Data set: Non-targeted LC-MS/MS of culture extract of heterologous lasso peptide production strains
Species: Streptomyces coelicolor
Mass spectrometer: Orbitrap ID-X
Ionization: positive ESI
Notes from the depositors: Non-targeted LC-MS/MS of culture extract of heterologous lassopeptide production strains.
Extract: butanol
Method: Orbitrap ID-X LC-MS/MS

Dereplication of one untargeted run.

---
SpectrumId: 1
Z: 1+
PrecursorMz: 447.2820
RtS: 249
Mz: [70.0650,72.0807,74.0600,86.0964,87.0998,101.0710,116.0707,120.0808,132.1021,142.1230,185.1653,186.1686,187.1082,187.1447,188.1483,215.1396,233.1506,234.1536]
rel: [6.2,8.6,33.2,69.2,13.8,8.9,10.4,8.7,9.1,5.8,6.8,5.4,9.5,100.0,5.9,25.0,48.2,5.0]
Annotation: Ion C20H39N4O7+, likely [M+H]+ of C20H38N4O7; structure open.
Annotated peaks: 70.0650 C4H8N+; 72.0807 C4H10N+; 74.0600 C3H8NO+; 86.0964 C5H12N+; 101.0710 C4H9N2O+; 116.0707 C5H10NO2+; 120.0808 C8H10N+; 132.1021 C6H14NO2+; 142.1230 C8H16NO+; 185.1653 C10H21N2O+; 187.1082 C8H15N2O3+; 187.1447 C9H19N2O2+; 215.1396 C10H19N2O3+; 233.1506 C10H21N2O4+

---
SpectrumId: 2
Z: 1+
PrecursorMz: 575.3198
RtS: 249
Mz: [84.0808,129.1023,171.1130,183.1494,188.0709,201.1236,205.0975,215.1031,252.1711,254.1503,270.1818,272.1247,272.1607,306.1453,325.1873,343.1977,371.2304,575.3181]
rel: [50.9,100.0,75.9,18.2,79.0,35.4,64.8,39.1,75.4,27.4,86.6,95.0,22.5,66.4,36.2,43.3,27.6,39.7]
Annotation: Ion C28H43N6O7+, likely [M+H]+ of C28H42N6O7; structure open.
Ranked candidates for C28H42N6O7 [M+H]+: CC(=O)NC(CCCCN)C(=O)NC(C(=O)NC(C(=O)NC(Cc1c[nH]c2ccccc12)C(=O)O)C(C)O)C(C)C (in silico), p=19%; something else, p=81%
Annotated peaks: 84.0808 C5H10N+; 129.1023 C6H13N2O+; 171.1130 C8H15N2O2+; 183.1494 C10H19N2O+; 188.0709 C11H10NO2+; 201.1236 C9H17N2O3+; 205.0975 C11H13N2O2+; 215.1031 C9H15N2O4+; 252.1711 C13H22N3O2+; 254.1503 C12H20N3O3+; 270.1818 C13H24N3O3+; 272.1247 C11H18N3O5+; 272.1607 C12H22N3O4+; 306.1453 C15H20N3O4+; 325.1873 C15H25N4O4+; 343.1977 C15H27N4O5+; 575.3181 C28H43N6O7+ (precursor)

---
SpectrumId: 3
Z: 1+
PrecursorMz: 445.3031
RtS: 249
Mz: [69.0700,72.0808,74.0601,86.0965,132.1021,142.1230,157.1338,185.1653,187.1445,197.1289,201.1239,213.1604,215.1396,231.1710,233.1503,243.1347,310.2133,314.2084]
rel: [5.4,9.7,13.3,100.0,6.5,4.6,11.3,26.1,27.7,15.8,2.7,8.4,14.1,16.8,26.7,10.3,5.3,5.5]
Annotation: Ion C21H41N4O6+, likely [M+H]+ of C21H40N4O6; structure open.
Annotated peaks: 69.0700 C5H9+; 72.0808 C4H10N+; 74.0601 C3H8NO+; 86.0965 C5H12N+; 132.1021 C6H14NO2+; 142.1230 C8H16NO+; 157.1338 C8H17N2O+; 185.1653 C10H21N2O+; 187.1445 C9H19N2O2+; 197.1289 C10H17N2O2+; 213.1604 C11H21N2O2+; 215.1396 C10H19N2O3+; 231.1710 C11H23N2O3+; 233.1503 C10H21N2O4+; 243.1347 C11H19N2O4+; 310.2133 C16H28N3O3+ (loss of C5H13NO3); 314.2084 C15H28N3O4+ (loss of C6H13NO2)

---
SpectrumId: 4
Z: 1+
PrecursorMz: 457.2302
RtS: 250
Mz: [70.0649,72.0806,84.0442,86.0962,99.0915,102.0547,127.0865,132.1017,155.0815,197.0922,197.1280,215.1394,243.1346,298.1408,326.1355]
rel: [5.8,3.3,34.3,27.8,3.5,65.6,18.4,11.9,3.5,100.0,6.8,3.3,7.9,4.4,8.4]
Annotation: Ion C20H33N4O8+, likely [M+H]+ of C20H32N4O8; structure open.
Annotated peaks: 70.0649 C4H8N+; 84.0442 C4H6NO+; 86.0962 C5H12N+; 102.0547 C4H8NO2+; 127.0865 C6H11N2O+; 132.1017 C6H14NO2+; 197.0922 C9H13N2O3+; 197.1280 C10H17N2O2+; 243.1346 C11H19N2O4+; 298.1408 C13H20N3O5+ (loss of C7H13NO3); 326.1355 C14H20N3O6+ (loss of C6H13NO2)

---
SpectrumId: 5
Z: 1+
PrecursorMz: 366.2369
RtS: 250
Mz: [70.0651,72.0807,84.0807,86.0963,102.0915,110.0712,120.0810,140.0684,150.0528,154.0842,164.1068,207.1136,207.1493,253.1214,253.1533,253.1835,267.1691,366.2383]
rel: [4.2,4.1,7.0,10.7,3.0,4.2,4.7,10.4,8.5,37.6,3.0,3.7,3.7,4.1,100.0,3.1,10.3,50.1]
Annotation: Ion C17H33N3NaO4+, likely [M+Na]+ of C17H33N3O4; structure open.
Annotated peaks: 70.0651 C4H8N+; 72.0807 C4H10N+; 84.0807 C5H10N+; 86.0963 C5H12N+; 110.0712 C5H8N3+; 120.0810 C8H10N+; 140.0684 C5H11NNaO2+; 150.0528 C6H9NNaO2+; 154.0842 C6H13NNaO2+; 253.1533 C11H22N2NaO3+ (loss of C6H11NO); 267.1691 C12H24N2NaO3+ (loss of C5H9NO); 366.2383 C17H33N3NaO4+ (precursor)

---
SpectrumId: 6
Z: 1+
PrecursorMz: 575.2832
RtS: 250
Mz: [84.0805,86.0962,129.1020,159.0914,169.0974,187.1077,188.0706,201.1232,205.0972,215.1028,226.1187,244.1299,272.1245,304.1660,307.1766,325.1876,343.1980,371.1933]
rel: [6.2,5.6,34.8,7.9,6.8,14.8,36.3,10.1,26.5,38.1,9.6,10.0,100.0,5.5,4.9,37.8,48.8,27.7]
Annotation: Ion C27H39N6O8+, likely [M+H]+ of C27H38N6O8; structure open.
Annotated peaks: 84.0805 C5H10N+; 86.0962 C5H12N+; 129.1020 C6H13N2O+; 159.0914 C10H11N2+; 169.0974 C8H13N2O2+; 187.1077 C8H15N2O3+; 188.0706 C11H10NO2+; 201.1232 C9H17N2O3+; 205.0972 C11H13N2O2+; 215.1028 C9H15N2O4+; 226.1187 C10H16N3O3+; 244.1299 C10H18N3O4+; 272.1245 C11H18N3O5+; 304.1660 C16H22N3O3+; 325.1876 C15H25N4O4+; 343.1980 C15H27N4O5+; 371.1933 C16H27N4O6+

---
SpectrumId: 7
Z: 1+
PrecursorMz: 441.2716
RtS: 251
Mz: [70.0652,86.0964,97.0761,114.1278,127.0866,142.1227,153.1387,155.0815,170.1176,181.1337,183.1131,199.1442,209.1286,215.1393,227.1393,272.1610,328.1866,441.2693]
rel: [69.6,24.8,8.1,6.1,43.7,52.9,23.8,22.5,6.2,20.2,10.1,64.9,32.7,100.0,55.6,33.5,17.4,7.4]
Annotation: Ion C21H37N4O6+, likely [M+H]+ of C21H36N4O6; structure open.
Annotated peaks: 70.0652 C4H8N+; 86.0964 C5H12N+; 97.0761 C5H9N2+; 114.1278 C7H16N+; 127.0866 C6H11N2O+; 142.1227 C8H16NO+; 153.1387 C9H17N2+; 155.0815 C7H11N2O2+; 170.1176 C9H16NO2+; 181.1337 C10H17N2O+; 183.1131 C9H15N2O2+; 199.1442 C10H19N2O2+; 209.1286 C11H17N2O2+; 215.1393 C10H19N2O3+; 227.1393 C11H19N2O3+; 272.1610 C12H22N3O4+ (loss of C9H15NO2); 328.1866 C15H26N3O5+ (loss of C6H11NO); 441.2693 C21H37N4O6+ (precursor)

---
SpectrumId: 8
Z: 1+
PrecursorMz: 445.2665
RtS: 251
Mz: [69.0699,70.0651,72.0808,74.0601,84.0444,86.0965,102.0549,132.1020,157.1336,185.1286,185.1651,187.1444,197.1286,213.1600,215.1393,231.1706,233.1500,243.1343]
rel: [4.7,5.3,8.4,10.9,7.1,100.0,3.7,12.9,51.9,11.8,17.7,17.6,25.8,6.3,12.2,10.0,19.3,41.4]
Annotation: Ion C20H37N4O7+, likely [M+H]+ of C20H36N4O7; structure open. Class: Polypeptides.
Annotated peaks: 69.0699 C5H9+; 70.0651 C4H8N+; 72.0808 C4H10N+; 74.0601 C3H8NO+; 84.0444 C4H6NO+; 86.0965 C5H12N+; 132.1020 C6H14NO2+; 157.1336 C8H17N2O+; 185.1286 C9H17N2O2+; 185.1651 C10H21N2O+; 187.1444 C9H19N2O2+; 197.1286 C10H17N2O2+; 213.1600 C11H21N2O2+; 215.1393 C10H19N2O3+; 231.1706 C11H23N2O3+; 233.1500 C10H21N2O4+; 243.1343 C11H19N2O4+

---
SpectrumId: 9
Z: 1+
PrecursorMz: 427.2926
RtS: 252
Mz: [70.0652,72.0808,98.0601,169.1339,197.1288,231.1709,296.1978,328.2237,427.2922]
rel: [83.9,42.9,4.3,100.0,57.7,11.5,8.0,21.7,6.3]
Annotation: Ion C21H39N4O5+, likely [M+H]+ of C21H38N4O5; structure open.
Annotated peaks: 70.0652 C4H8N+; 72.0808 C4H10N+; 98.0601 C5H8NO+; 169.1339 C9H17N2O+; 197.1288 C10H17N2O2+; 231.1709 C11H23N2O3+ (loss of C10H16N2O2); 296.1978 C15H26N3O3+ (loss of C6H13NO2); 328.2237 C16H30N3O4+ (loss of C5H9NO); 427.2922 C21H39N4O5+ (precursor)

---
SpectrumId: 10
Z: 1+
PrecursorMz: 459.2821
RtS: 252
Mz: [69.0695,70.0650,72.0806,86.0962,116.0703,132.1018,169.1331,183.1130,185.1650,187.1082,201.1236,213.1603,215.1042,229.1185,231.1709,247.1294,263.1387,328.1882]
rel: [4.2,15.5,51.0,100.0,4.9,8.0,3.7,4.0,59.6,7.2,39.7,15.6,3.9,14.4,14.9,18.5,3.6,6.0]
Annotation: Ion C21H39N4O7+, likely [M+H]+ of C21H38N4O7; structure open.
Annotated peaks: 69.0695 C5H9+; 70.0650 C4H8N+; 72.0806 C4H10N+; 86.0962 C5H12N+; 116.0703 C5H10NO2+; 132.1018 C6H14NO2+; 185.1650 C10H21N2O+; 187.1082 C8H15N2O3+; 201.1236 C9H17N2O3+; 213.1603 C11H21N2O2+; 229.1185 C10H17N2O4+; 231.1709 C11H23N2O3+; 247.1294 C10H19N2O5+

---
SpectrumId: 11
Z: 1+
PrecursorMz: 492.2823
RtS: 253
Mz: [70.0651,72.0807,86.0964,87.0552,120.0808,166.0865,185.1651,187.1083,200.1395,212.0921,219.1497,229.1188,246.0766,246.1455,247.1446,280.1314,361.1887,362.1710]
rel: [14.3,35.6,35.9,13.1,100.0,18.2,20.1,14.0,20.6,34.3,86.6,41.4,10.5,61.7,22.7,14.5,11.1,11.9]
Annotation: Ion C24H38N5O6+, likely [M+H]+ of C24H37N5O6; structure open.
Ranked candidates for C24H37N5O6 [M+H]+: CC(C)CC(NC(=O)C(CC(N)=O)NC(=O)C(NC(=O)C(N)Cc1ccccc1)C(C)C)C(=O)O (in silico), p=8%; CCC(C)C(NC(=O)C(CC(N)=O)NC(=O)C(NC(=O)C(N)Cc1ccccc1)C(C)C)C(=O)O (in silico), p=5%; something else, p=87%
Annotated peaks: 70.0651 C4H8N+; 72.0807 C4H10N+; 86.0964 C5H12N+; 87.0552 C3H7N2O+; 120.0808 C8H10N+; 166.0865 C9H12NO2+; 185.1651 C10H21N2O+; 187.1083 C8H15N2O3+; 200.1395 C9H18N3O2+; 212.0921 C10H14NO4+; 219.1497 C13H19N2O+; 229.1188 C10H17N2O4+; 246.1455 C10H20N3O4+; 247.1446 C14H19N2O2+; 280.1314 C15H20O5+•; 362.1710 C18H24N3O5+ (loss of C6H14N2O)

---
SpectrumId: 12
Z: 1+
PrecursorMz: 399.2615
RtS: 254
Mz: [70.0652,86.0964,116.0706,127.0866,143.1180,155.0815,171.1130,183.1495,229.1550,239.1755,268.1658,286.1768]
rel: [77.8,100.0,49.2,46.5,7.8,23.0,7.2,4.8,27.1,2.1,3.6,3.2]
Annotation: Ion C19H35N4O5+, likely [M+H]+ of C19H34N4O5; structure open.
Ranked candidates for C19H34N4O5 [M+H]+: CCC(C)C(NC(=O)CN)C(=O)NC(C(=O)N1CCCC1C(=O)O)C(C)CC (in silico), p=7%; CCC(C)C(NC(=O)CN)C(=O)NC(CC(C)C)C(=O)N1CCCC1C(=O)O (in silico), p=6%; something else, p=87%
Annotated peaks: 70.0652 C4H8N+; 86.0964 C5H12N+; 116.0706 C5H10NO2+; 127.0866 C6H11N2O+; 143.1180 C7H15N2O+; 155.0815 C7H11N2O2+; 171.1130 C8H15N2O2+; 183.1495 C10H19N2O+; 229.1550 C11H21N2O3+ (loss of C8H14N2O2)

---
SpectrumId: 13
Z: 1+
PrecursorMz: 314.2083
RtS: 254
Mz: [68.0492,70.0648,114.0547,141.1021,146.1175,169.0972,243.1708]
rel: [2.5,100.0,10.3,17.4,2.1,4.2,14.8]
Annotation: Ion C15H28N3O4+, likely [M+H]+ of C15H27N3O4; structure open.
Annotated peaks: 70.0648 C4H8N+; 114.0547 C5H8NO2+; 141.1021 C7H13N2O+ (loss of C8H15NO3); 169.0972 C8H13N2O2+ (loss of C7H15NO2); 243.1708 C12H23N2O3+ (loss of C3H5NO)

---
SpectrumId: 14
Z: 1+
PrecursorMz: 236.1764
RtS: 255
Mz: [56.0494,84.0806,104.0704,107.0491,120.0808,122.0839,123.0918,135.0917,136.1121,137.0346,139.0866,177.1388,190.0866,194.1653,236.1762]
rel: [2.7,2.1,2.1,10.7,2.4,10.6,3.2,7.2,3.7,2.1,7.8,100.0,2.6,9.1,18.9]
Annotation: Ion formula C13H22N3O+; adduct and structure open.
Annotated peaks: 107.0491 C7H7O+ (loss of C6H15N3); 122.0839 C7H10N2+•; 135.0917 C8H11N2+ (loss of C5H11NO); 139.0866 C7H11N2O+ (loss of C6H11N); 177.1388 C11H17N2+ (loss of C2H5NO); 194.1653 C11H20N3+ (loss of C2H2O); 236.1762 C13H22N3O+ (precursor)

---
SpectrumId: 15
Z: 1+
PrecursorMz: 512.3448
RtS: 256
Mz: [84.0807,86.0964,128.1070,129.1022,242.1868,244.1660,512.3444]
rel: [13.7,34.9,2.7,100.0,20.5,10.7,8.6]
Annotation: Ion formula C25H46N5O6+; adduct and structure open.
Annotated peaks: 84.0807 C5H10N+; 86.0964 C5H12N+; 129.1022 C6H13N2O+; 242.1868 C12H24N3O2+; 244.1660 C11H22N3O3+; 512.3444 C25H46N5O6+ (precursor)

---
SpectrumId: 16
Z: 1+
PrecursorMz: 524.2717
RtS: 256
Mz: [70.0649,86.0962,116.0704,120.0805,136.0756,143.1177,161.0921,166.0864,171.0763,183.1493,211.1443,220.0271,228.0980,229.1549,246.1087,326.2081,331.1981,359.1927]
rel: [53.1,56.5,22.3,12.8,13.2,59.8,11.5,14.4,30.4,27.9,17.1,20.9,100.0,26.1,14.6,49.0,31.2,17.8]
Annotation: Ion C24H38N5O8+, likely [M+H]+ of C24H37N5O8; structure open.
Annotated peaks: 70.0649 C4H8N+; 86.0962 C5H12N+; 116.0704 C5H10NO2+; 120.0805 C8H10N+; 136.0756 C8H10NO+; 143.1177 C7H15N2O+; 161.0921 C6H13N2O3+; 166.0864 C9H12NO2+; 171.0763 C7H11N2O3+; 183.1493 C10H19N2O+; 211.1443 C11H19N2O2+; 228.0980 C9H14N3O4+; 229.1549 C11H21N2O3+; 246.1087 C9H16N3O5+; 326.2081 C16H28N3O4+ (loss of C8H10N2O4); 331.1981 C14H27N4O5+ (loss of C10H11NO3); 359.1927 C15H27N4O6+ (loss of C9H11NO2)

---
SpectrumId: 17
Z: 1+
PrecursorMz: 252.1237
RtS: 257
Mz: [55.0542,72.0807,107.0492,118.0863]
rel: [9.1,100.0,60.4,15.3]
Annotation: Ion C13H18NO4+, likely [M+H]+ of C13H17NO4; structure open.
Annotated peaks: 55.0542 C4H7+ (loss of C9H11NO4); 72.0807 C4H10N+ (loss of C9H8O4); 107.0492 C7H7O+ (loss of C6H11NO3); 118.0863 C5H12NO2+ (loss of C8H6O2)

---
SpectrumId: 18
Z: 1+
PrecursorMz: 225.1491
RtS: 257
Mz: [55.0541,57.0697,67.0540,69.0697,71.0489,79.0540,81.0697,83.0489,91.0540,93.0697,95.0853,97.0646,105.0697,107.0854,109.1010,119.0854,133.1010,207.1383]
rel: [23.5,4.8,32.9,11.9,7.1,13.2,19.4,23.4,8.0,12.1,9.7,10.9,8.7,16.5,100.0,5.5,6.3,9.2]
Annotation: Ion formula C13H21O3+; adduct and structure open.
Annotated peaks: 55.0541 C4H7+ (loss of C9H14O3); 57.0697 C4H9+ (loss of C9H12O3); 67.0540 C5H7+ (loss of C8H14O3); 69.0697 C5H9+ (loss of C8H12O3); 71.0489 C4H7O+ (loss of C9H14O2); 79.0540 C6H7+ (loss of C7H14O3); 81.0697 C6H9+ (loss of C7H12O3); 83.0489 C5H7O+ (loss of C8H14O2); 91.0540 C7H7+ (loss of C6H14O3); 93.0697 C7H9+ (loss of C6H12O3); 95.0853 C7H11+ (loss of C6H10O3); 97.0646 C6H9O+ (loss of C7H12O2); 105.0697 C8H9+ (loss of C5H12O3); 107.0854 C8H11+ (loss of C5H10O3); 109.1010 C8H13+ (loss of C5H8O3); 119.0854 C9H11+ (loss of C4H10O3); 133.1010 C10H13+ (loss of C3H8O3); 207.1383 C13H19O2+ (loss of H2O)

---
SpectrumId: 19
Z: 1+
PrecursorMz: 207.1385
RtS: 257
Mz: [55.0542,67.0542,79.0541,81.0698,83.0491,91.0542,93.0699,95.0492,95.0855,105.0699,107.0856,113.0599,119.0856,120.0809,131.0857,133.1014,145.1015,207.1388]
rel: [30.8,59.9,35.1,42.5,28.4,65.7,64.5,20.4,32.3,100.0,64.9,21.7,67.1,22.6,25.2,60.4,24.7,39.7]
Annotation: The ion is best explained as C13H19O2+.
Annotated peaks: 55.0542 C4H7+ (loss of C9H12O2); 67.0542 C5H7+ (loss of C8H12O2); 79.0541 C6H7+ (loss of C7H12O2); 81.0698 C6H9+ (loss of C7H10O2); 83.0491 C5H7O+ (loss of C8H12O); 91.0542 C7H7+ (loss of C6H12O2); 93.0699 C7H9+ (loss of C6H10O2); 95.0492 C6H7O+ (loss of C7H12O); 95.0855 C7H11+ (loss of C6H8O2); 105.0699 C8H9+ (loss of C5H10O2); 107.0856 C8H11+ (loss of C5H8O2); 113.0599 C6H9O2+ (loss of C7H10); 119.0856 C9H11+ (loss of C4H8O2); 131.0857 C10H11+ (loss of C3H8O2); 133.1014 C10H13+ (loss of C3H6O2); 145.1015 C11H13+ (loss of C2H6O2); 207.1388 C13H19O2+ (precursor)

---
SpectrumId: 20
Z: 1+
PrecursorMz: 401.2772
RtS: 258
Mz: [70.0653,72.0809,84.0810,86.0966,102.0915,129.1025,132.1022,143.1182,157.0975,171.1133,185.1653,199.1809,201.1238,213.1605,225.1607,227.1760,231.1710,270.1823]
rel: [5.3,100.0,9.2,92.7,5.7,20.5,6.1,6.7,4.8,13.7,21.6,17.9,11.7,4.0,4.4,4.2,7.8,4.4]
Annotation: Ion C19H37N4O5+, likely [M+H]+ of C19H36N4O5; structure open. Class: Polypeptides.
Annotated peaks: 70.0653 C4H8N+; 72.0809 C4H10N+; 84.0810 C5H10N+; 86.0966 C5H12N+; 102.0915 C5H12NO+; 129.1025 C6H13N2O+; 132.1022 C6H14NO2+; 143.1182 C7H15N2O+; 157.0975 C7H13N2O2+; 171.1133 C8H15N2O2+; 185.1653 C10H21N2O+; 199.1809 C11H23N2O+; 201.1238 C9H17N2O3+; 225.1607 C12H21N2O2+ (loss of C7H16N2O3); 227.1760 C12H23N2O2+ (loss of C7H14N2O3); 231.1710 C11H23N2O3+ (loss of C8H14N2O2); 270.1823 C13H24N3O3+ (loss of C6H13NO2)

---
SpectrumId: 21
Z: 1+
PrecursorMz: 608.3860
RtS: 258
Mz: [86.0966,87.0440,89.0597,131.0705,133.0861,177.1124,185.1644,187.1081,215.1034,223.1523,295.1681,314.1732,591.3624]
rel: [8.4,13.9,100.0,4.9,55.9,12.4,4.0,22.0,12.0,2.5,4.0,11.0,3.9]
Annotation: Ion formula C26H58NO14+; adduct and structure open.
Annotated peaks: 87.0440 C4H7O2+; 89.0597 C4H9O2+; 131.0705 C6H11O3+; 133.0861 C6H13O3+; 177.1124 C8H17O4+; 314.1732 C16H26O6+•

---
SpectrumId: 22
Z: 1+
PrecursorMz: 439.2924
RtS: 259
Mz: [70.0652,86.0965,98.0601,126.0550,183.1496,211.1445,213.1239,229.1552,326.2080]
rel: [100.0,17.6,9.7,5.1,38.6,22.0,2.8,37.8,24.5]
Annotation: Ion C22H39N4O5+, likely [M+H]+ of C22H38N4O5; structure open.
Ranked candidates for C22H38N4O5 [M+H]+: CC(C)CC(N)C(=O)N1CCCC1C(=O)N1CCCC1C(=O)NC(CC(C)C)C(=O)O, p=4%; CCC(C)C(NC(=O)C1CCCN1C(=O)C1CCCN1C(=O)C(N)CC(C)C)C(=O)O (in silico), p=4%; CCC(C)C(N)C(=O)N1CCCC1C(=O)N1CCCC1C(=O)NC(C(=O)O)C(C)CC (in silico), p=3%; CCC(C)C(N)C(=O)N1CCCC1C(=O)N1CCCC1C(=O)NC(CC(C)C)C(=O)O (in silico), p=3%; something else, p=86%
Annotated peaks: 70.0652 C4H8N+; 86.0965 C5H12N+; 98.0601 C5H8NO+; 126.0550 C6H8NO2+; 183.1496 C10H19N2O+; 211.1445 C11H19N2O2+; 229.1552 C11H21N2O3+; 326.2080 C16H28N3O4+ (loss of C6H11NO)

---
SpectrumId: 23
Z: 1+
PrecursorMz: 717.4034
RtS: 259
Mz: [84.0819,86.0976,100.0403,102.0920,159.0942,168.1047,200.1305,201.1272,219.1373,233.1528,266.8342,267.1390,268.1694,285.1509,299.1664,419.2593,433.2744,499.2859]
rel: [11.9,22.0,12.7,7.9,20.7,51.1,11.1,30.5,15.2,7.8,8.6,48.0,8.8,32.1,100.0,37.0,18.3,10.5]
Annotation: No confident match or formula.

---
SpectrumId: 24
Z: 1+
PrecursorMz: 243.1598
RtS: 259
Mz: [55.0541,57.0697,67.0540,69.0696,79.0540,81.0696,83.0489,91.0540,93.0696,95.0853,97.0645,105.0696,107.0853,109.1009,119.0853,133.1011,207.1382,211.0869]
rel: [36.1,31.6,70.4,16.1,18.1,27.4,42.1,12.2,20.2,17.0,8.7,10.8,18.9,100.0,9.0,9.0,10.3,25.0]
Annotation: Ion C13H23O4+, likely [M+H]+ of C13H22O4; structure open.
Annotated peaks: 55.0541 C4H7+ (loss of C9H16O4); 57.0697 C4H9+ (loss of C9H14O4); 67.0540 C5H7+ (loss of C8H16O4); 69.0696 C5H9+ (loss of C8H14O4); 79.0540 C6H7+ (loss of C7H16O4); 81.0696 C6H9+ (loss of C7H14O4); 83.0489 C5H7O+ (loss of C8H16O3); 91.0540 C7H7+ (loss of C6H16O4); 93.0696 C7H9+ (loss of C6H14O4); 95.0853 C7H11+ (loss of C6H12O4); 97.0645 C6H9O+ (loss of C7H14O3); 105.0696 C8H9+ (loss of C5H14O4); 107.0853 C8H11+ (loss of C5H12O4); 109.1009 C8H13+ (loss of C5H10O4); 119.0853 C9H11+ (loss of C4H12O4); 133.1011 C10H13+ (loss of C3H10O4); 207.1382 C13H19O2+ (loss of 2 H2O)

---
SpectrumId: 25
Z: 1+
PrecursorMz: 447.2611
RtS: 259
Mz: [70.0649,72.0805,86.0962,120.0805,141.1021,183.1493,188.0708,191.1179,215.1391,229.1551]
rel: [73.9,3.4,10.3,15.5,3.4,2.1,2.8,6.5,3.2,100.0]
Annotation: Ion C23H35N4O5+, likely [M+H]+ of C23H34N4O5; structure open.
Annotated peaks: 70.0649 C4H8N+; 86.0962 C5H12N+; 120.0805 C8H10N+; 191.1179 C11H15N2O+; 229.1551 C11H21N2O3+

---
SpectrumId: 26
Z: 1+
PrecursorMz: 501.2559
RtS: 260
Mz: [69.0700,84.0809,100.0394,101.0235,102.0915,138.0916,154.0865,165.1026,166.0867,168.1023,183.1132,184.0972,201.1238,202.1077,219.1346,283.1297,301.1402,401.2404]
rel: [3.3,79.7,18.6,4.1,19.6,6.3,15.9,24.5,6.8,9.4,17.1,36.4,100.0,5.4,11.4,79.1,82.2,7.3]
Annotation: Ion C22H37N4O9+, likely [M+H]+ of C22H36N4O9; structure open.
Ranked candidates for C22H36N4O9 [M+H]+: O=C1CCC(=O)OC(=O)CCC(=O)N(O)CCCCCNC(=O)CCC(=O)N(O)CCCCCN1 (in silico), p=16%; something else, p=84%
Annotated peaks: 84.0809 C5H10N+; 100.0394 C4H6NO2+; 101.0235 C4H5O3+; 102.0915 C5H12NO+; 138.0916 C8H12NO+; 154.0865 C8H12NO2+; 165.1026 C9H13N2O+; 166.0867 C9H12NO2+; 168.1023 C9H14NO2+; 183.1132 C9H15N2O2+; 184.0972 C9H14NO3+; 201.1238 C9H17N2O3+; 202.1077 C9H16NO4+; 219.1346 C9H19N2O4+; 283.1297 C13H19N2O5+; 301.1402 C13H21N2O6+; 401.2404 C18H33N4O6+ (loss of C4H4O3)

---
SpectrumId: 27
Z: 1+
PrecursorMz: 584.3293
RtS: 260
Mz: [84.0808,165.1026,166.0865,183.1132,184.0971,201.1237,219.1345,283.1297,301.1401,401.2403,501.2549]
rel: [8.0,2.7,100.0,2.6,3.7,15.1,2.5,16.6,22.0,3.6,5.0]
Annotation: Ion formula C27H46N5O9+; adduct and structure open.
Annotated peaks: 84.0808 C5H10N+; 166.0865 C9H12NO2+; 201.1237 C9H17N2O3+; 283.1297 C13H19N2O5+; 301.1401 C13H21N2O6+; 501.2549 C22H37N4O9+ (loss of C5H9N)

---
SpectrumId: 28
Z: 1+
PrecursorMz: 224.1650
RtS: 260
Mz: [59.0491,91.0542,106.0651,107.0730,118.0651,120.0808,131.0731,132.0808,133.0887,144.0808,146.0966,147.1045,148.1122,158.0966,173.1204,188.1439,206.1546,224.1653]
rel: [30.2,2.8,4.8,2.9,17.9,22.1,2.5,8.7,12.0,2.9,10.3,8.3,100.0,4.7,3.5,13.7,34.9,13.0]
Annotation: Ion formula C13H22NO2+; adduct and structure open.
Annotated peaks: 59.0491 C3H7O+ (loss of C10H15NO); 106.0651 C7H8N+ (loss of C6H14O2); 118.0651 C8H8N+ (loss of C5H14O2); 120.0808 C8H10N+ (loss of C5H12O2); 146.0966 C10H12N+ (loss of C3H10O2); 148.1122 C10H14N+ (loss of C3H8O2); 158.0966 C11H12N+ (loss of C2H10O2); 188.1439 C13H18N+ (loss of 2 H2O); 206.1546 C13H20NO+ (loss of H2O); 224.1653 C13H22NO2+ (precursor)

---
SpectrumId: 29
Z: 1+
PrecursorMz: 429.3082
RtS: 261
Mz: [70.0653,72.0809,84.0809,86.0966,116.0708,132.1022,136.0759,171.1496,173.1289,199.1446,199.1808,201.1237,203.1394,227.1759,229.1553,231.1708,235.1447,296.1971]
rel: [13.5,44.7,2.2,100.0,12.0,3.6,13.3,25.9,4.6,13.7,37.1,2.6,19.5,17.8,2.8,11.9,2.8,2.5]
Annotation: Ion C21H41N4O5+, likely [M+H]+ of C21H40N4O5; structure open.
Annotated peaks: 70.0653 C4H8N+; 72.0809 C4H10N+; 86.0966 C5H12N+; 116.0708 C5H10NO2+; 136.0759 C8H10NO+; 171.1496 C9H19N2O+; 173.1289 C8H17N2O2+; 199.1446 C10H19N2O2+; 199.1808 C11H23N2O+; 203.1394 C9H19N2O3+; 227.1759 C12H23N2O2+; 231.1708 C11H23N2O3+ (loss of C10H18N2O2)
